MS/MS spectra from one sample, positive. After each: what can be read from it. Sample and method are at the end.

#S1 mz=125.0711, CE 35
52.055=0.04
53.039=0.05 (C4H5+ (loss of C2H4N2O))
55.054=0.05 (C4H7+ (loss of C2H2N2O))
65.039=0.04 (C5H5+ (loss of CH4N2O))
67.042=0.18
69.034=0.04 (C4H5O+ (loss of C2H4N2))
78.997=0.04
79.054=0.06
80.050=0.21 (C5H6N+ (loss of CH3NO))
81.045=0.05 (C4H5N2+ (loss of C2H4O))
82.053=0.32
82.065=0.27 (C5H8N+ (loss of HNCO))
88.953=0.11
96.069=0.05
97.008=0.14
97.029=0.04
97.040=0.06 (C4H5N2O+ (loss of C2H4))
97.076=0.19 (C5H9N2+ (loss of CO))
97.963=0.04
101.022=0.04
103.874=0.04
107.061=0.12 (C6H7N2+ (loss of H2O))
111.024=0.13
125.071=1.00 (C6H9N2O+ (precursor))
Annotation: Ion formula C6H9N2O+; adduct and structure open. Confidence 0.97. RT 3.6 min.

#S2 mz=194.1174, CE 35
84.960=0.15
91.054=0.16 (C7H7+ (loss of C4H9NO2))
94.065=1.00 (C6H8N+ (loss of C5H8O2))
107.956=0.13
135.045=0.21 (C8H7O2+ (loss of C3H9N))
136.959=0.14
190.916=0.13
194.117=0.38 (C11H16NO2+ (precursor))
Annotation: C11H16NO2+; most likely C11H15NO2 as [M+H]+. No structure assigned. Confidence 0.95. RT 3.6 min.
Ranked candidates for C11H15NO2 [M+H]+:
  4-(Butylamino)benzoic acid, CCCCNc1ccc(C(=O)O)cc1, p=18%
  3-(furan-3-yl)-1-azabicyclo[2.2.2]octan-3-ol, OC1(c2ccoc2)CN2CCC1CC2, p=3%
  none of these, p=79%

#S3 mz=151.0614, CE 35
55.029=0.09 (C2H3N2+ (loss of C4H4N2O))
56.942=0.04
62.938=0.03
67.054=0.04
68.982=0.07
75.985=0.04
79.054=0.05
79.083=0.03
82.040=0.11 (C3H4N3+ (loss of C3H3NO))
86.956=0.07
86.993=0.18
90.948=0.04
91.055=0.05
94.040=0.13 (C4H4N3+ (loss of C2H3NO))
95.996=0.03
101.008=0.07
105.003=0.14
110.035=0.55 (C4H4N3O+ (loss of C2H3N))
119.019=0.11
123.113=0.04
151.061=1.00 (C6H7N4O+ (precursor))
Annotation: Ion formula C6H7N4O+; adduct and structure open. Confidence 1.00. RT 3.6 min.

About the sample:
Mass spectrometer: Thermo Orbitrap ID-X tribrid
Run type: pooled QC
Run details: chromatography: Reversed phase; Thermo Accucore C18 (100 2.1mm, 2.6um); material: Blood (plasma)
Title: Metabolomics of COVID patients
